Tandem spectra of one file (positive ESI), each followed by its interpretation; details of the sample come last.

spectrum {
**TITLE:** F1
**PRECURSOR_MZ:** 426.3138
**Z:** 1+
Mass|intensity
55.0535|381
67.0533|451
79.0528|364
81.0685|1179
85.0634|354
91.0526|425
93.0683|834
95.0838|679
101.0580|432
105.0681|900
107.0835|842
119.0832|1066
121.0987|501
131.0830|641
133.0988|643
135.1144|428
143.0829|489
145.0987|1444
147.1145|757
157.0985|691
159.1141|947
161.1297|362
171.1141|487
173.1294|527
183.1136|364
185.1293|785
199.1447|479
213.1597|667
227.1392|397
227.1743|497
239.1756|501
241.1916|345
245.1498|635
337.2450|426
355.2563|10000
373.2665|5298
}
No confident match or formula. RT 6.2 min.

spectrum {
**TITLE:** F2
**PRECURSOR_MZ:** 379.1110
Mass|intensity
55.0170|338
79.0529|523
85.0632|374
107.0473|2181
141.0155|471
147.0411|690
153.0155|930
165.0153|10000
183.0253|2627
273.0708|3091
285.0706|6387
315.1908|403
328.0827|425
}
Unknown. RT 6.2 min.

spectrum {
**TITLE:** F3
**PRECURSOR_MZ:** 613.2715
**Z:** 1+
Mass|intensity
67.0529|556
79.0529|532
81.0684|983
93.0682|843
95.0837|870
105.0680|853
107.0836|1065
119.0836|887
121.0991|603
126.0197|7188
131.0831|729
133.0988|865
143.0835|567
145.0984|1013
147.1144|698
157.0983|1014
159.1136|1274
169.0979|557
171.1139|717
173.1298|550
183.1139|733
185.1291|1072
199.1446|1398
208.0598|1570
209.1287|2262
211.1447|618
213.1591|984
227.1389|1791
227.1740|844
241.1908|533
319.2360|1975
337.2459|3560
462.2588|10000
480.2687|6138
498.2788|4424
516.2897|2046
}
Unassigned. RT 6.2 min.

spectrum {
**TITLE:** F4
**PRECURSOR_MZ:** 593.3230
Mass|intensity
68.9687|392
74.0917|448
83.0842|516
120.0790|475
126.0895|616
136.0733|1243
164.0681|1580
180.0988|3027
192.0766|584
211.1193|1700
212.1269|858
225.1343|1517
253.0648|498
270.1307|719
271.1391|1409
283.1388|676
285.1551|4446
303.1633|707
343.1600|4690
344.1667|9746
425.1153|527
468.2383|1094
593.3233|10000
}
Unknown. RT 6.3 min.

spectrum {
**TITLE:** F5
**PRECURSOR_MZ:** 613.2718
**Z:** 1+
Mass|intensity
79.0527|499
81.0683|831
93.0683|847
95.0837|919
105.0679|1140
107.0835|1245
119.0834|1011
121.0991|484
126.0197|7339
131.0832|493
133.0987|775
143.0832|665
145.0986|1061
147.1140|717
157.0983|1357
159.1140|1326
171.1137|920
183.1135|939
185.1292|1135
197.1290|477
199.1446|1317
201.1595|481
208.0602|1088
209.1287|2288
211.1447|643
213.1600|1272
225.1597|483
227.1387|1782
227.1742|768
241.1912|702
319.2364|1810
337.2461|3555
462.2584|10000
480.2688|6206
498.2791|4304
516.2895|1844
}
Not annotated. RT 6.4 min.

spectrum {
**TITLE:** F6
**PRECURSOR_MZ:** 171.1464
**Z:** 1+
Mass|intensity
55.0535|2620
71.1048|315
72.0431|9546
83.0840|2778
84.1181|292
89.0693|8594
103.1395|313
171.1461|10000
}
Unassigned. RT 6.4 min.

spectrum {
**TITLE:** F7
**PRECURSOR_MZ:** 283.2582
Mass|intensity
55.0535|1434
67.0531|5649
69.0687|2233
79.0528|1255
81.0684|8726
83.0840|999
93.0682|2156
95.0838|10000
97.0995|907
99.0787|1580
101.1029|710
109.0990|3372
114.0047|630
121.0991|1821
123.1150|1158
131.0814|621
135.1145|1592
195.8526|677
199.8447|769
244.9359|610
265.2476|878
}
Unassigned. RT 6.4 min.

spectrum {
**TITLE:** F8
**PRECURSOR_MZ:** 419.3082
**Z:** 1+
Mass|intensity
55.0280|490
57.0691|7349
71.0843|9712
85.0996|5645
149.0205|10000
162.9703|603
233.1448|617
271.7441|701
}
Unknown. RT 6.5 min.

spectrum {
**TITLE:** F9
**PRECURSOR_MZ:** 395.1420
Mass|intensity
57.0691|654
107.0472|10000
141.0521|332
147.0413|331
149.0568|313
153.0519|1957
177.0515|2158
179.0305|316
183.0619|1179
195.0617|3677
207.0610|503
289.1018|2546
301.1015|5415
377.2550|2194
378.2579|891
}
Unknown. RT 6.6 min.

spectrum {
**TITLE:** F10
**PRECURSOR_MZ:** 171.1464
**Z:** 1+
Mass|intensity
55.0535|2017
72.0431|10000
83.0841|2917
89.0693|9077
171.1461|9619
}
Unassigned. RT 6.6 min.

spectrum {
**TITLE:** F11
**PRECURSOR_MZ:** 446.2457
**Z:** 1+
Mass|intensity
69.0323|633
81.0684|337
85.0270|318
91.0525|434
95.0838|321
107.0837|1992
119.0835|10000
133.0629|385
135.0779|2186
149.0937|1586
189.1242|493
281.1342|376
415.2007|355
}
No confident match or formula. RT 6.7 min.

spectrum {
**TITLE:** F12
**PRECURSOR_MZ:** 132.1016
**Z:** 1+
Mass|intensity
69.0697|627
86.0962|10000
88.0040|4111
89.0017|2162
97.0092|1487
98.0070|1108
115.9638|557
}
Ion C6H14NO2+, likely [M+H]+ of C6H13NO2; structure open. Class: Carboxylic acids and derivatives. RT 6.8 min.
Candidates for C6H13NO2 [M+H]+, with the chance of each: Leucine, CC(C)CC(N)C(=O)O 13% | Isoleucine, CCC(C)C(N)C(=O)O 6% | Norleucine, CCCCC(N)C(=O)O 4% | not listed 77%
Peak formulas, by exact mass: m/z 86.0962 C5H12N+ loss of CH2O2 | m/z 69.0697 C5H9+ loss of CH5NO2

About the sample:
Source: Mus musculus
Instrument: Q Exactive
Title: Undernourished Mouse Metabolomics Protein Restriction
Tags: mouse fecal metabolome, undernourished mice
